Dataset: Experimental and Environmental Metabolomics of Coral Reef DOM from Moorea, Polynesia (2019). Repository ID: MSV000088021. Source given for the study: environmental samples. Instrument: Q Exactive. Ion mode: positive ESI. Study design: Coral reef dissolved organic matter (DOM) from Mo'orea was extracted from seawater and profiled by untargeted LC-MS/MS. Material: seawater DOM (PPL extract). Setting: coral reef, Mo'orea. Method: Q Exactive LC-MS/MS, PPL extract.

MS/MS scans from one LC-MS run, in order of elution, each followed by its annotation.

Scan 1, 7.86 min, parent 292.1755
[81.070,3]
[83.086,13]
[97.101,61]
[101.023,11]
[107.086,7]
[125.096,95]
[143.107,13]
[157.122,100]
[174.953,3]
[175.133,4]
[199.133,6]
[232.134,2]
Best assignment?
C13H26NO6+; most likely C13H22O6 as [M+NH4]+. No structure assigned. Likely class: Fatty Acyls.
Fragment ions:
  83.086 = C6H11+
  97.101 = C7H13+
  101.023 = C4H5O3+
  107.086 = C8H11+
  125.096 = C8H13O+
  143.107 = C8H15O2+
  157.122 = C9H17O2+
  199.133 = C11H19O3+

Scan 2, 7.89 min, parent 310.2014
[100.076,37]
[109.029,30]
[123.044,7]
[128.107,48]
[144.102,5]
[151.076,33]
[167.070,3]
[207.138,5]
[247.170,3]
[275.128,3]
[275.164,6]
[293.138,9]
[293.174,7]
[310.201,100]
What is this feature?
Ion formula C17H28NO4+; adduct and structure open.
Fragment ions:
  100.076 = C5H10NO+
  109.029 = C6H5O2+
  123.044 = C7H7O2+
  128.107 = C7H14NO+
  144.102 = C7H14NO2+
  151.076 = C9H11O2+
  167.070 = C9H11O3+
  207.138 = C13H19O2+
  247.170 = C16H23O2+
  275.164 = C17H23O3+
  293.174 = C17H25O4+
  310.201 = C17H28NO4+ (precursor)

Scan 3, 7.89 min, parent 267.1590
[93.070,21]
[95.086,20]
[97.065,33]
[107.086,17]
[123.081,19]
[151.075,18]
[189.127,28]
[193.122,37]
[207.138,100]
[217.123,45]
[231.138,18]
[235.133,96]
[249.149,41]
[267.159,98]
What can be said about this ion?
Ion formula C15H23O4+; adduct and structure open.
Fragment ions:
  93.070 = C7H9+
  95.086 = C7H11+
  97.065 = C6H9O+
  107.086 = C8H11+
  123.081 = C8H11O+
  151.075 = C9H11O2+
  189.127 = C13H17O+
  193.122 = C12H17O2+
  207.138 = C13H19O2+
  217.123 = C14H17O2+
  231.138 = C15H19O2+
  235.133 = C14H19O3+
  249.149 = C15H21O3+
  267.159 = C15H23O4+ (precursor)

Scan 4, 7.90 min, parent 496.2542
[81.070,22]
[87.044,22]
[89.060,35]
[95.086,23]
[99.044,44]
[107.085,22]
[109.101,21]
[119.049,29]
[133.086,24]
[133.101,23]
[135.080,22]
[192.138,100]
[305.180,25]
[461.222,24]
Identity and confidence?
Ion formula C25H38NO9+; adduct and structure open.
Fragment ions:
  81.070 = C6H9+
  87.044 = C4H7O2+
  89.060 = C4H9O2+
  95.086 = C7H11+
  99.044 = C5H7O2+
  107.085 = C8H11+
  109.101 = C8H13+
  119.049 = C8H7O+
  133.086 = C6H13O3+
  133.101 = C10H13+
  135.080 = C9H11O+
  192.138 = C12H18NO+

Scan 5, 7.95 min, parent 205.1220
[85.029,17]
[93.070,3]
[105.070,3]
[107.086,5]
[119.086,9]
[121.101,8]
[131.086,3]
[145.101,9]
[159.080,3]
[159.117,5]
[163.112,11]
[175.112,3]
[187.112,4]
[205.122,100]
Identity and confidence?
Ion formula C13H17O2+; adduct and structure open.
Fragment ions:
  85.029 = C4H5O2+
  93.070 = C7H9+
  105.070 = C8H9+
  107.086 = C8H11+
  119.086 = C9H11+
  121.101 = C9H13+
  131.086 = C10H11+
  145.101 = C11H13+
  159.080 = C11H11O+
  159.117 = C12H15+
  163.112 = C11H15O+
  175.112 = C12H15O+
  187.112 = C13H15O+
  205.122 = C13H17O2+ (precursor)

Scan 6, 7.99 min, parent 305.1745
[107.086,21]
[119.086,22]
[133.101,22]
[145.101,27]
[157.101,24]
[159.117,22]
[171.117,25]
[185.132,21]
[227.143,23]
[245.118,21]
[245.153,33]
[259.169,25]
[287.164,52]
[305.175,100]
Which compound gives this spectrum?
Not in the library, but it fragments like parthenolide (C=C1C(=O)OC2C1CCC(C)=CCCC1(C)OC21) offset by +56.0262 = +C3H4O. Formula C18H24O4, [M+H]+. Treat the relationship as a lead only.
Fragment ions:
  107.086 = C8H11+
  119.086 = C9H11+
  133.101 = C10H13+
  145.101 = C11H13+
  157.101 = C12H13+
  159.117 = C12H15+
  171.117 = C13H15+
  185.132 = C14H17+
  227.143 = C16H19O+
  245.118 = C15H17O3+
  245.153 = C16H21O2+
  259.169 = C17H23O2+
  287.164 = C18H23O3+
  305.175 = C18H25O4+ (precursor)

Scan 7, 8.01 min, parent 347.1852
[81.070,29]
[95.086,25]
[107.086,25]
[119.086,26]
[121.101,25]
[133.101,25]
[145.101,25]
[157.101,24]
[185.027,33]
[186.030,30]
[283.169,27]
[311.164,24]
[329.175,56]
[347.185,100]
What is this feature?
Ion formula C20H27O5+; adduct and structure open.
Fragment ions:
  81.070 = C6H9+
  95.086 = C7H11+
  107.086 = C8H11+
  119.086 = C9H11+
  121.101 = C9H13+
  133.101 = C10H13+
  145.101 = C11H13+
  157.101 = C12H13+
  283.169 = C19H23O2+
  311.164 = C20H23O3+
  329.175 = C20H25O4+
  347.185 = C20H27O5+ (precursor)

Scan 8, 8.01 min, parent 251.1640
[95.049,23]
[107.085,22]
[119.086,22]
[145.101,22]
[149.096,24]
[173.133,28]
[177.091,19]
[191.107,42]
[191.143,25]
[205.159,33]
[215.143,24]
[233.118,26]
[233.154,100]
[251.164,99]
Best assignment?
C15H23O3+; most likely C15H22O3 as [M+H]+. No structure assigned.
Fragment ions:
  95.049 = C6H7O+
  107.085 = C8H11+
  119.086 = C9H11+
  145.101 = C11H13+
  149.096 = C10H13O+
  173.133 = C13H17+
  177.091 = C11H13O2+
  191.107 = C12H15O2+
  191.143 = C13H19O+
  205.159 = C14H21O+
  215.143 = C15H19O+
  233.154 = C15H21O2+
  251.164 = C15H23O3+ (precursor)

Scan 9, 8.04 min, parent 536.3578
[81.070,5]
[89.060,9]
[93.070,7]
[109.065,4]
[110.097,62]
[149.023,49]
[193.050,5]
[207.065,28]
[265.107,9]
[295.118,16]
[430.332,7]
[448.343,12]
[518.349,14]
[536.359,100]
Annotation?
Best ion formula, uncertain: C30H50NO7+.
Fragment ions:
  81.070 = C6H9+
  93.070 = C7H9+
  109.065 = C7H9O+
  110.097 = C7H12N+
  149.023 = C8H5O3+
  193.050 = C10H9O4+
  207.065 = C11H11O4+
  265.107 = C14H17O5+
  295.118 = C15H19O6+
  430.332 = C27H44NO3+
  448.343 = C27H46NO4+
  518.349 = C30H48NO6+
  536.359 = C30H50NO7+ (precursor)

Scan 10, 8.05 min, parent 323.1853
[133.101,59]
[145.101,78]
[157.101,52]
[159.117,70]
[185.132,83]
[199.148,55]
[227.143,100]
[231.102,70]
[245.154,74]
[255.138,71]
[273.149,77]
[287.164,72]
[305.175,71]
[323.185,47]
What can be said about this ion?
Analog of Verrucarol (CC1=CC2OC3CC(O)C(C)(C2(CO)CC1)C31CO1); mass difference +56.0262, +C3H4O. Ion C18H27O5+, neutral C18H26O5. The formula is firmer than the structure.
Fragment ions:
  133.101 = C10H13+
  145.101 = C11H13+
  157.101 = C12H13+
  159.117 = C12H15+
  185.132 = C14H17+
  227.143 = C16H19O+
  245.154 = C16H21O2+
  287.164 = C18H23O3+
  305.175 = C18H25O4+
  323.185 = C18H27O5+ (precursor)

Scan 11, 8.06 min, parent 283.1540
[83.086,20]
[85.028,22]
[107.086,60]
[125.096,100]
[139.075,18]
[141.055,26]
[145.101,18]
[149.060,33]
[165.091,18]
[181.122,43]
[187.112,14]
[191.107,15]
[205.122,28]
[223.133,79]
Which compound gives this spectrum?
Ion formula C15H23O5+; adduct and structure open.
Fragment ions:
  83.086 = C6H11+
  85.028 = C4H5O2+
  107.086 = C8H11+
  125.096 = C8H13O+
  139.075 = C8H11O2+
  141.055 = C7H9O3+
  145.101 = C11H13+
  149.060 = C9H9O2+
  165.091 = C10H13O2+
  181.122 = C11H17O2+
  187.112 = C13H15O+
  191.107 = C12H15O2+
  205.122 = C13H17O2+
  223.133 = C13H19O3+

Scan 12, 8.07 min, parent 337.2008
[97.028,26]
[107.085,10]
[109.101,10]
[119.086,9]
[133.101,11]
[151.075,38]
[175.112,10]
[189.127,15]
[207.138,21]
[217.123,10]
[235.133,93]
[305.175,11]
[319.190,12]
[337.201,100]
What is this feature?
Ion formula C19H29O5+; adduct and structure open.
Fragment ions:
  97.028 = C5H5O2+
  107.085 = C8H11+
  109.101 = C8H13+
  119.086 = C9H11+
  133.101 = C10H13+
  151.075 = C9H11O2+
  175.112 = C12H15O+
  189.127 = C13H17O+
  207.138 = C13H19O2+
  217.123 = C14H17O2+
  235.133 = C14H19O3+
  305.175 = C18H25O4+
  319.190 = C19H27O4+
  337.201 = C19H29O5+ (precursor)
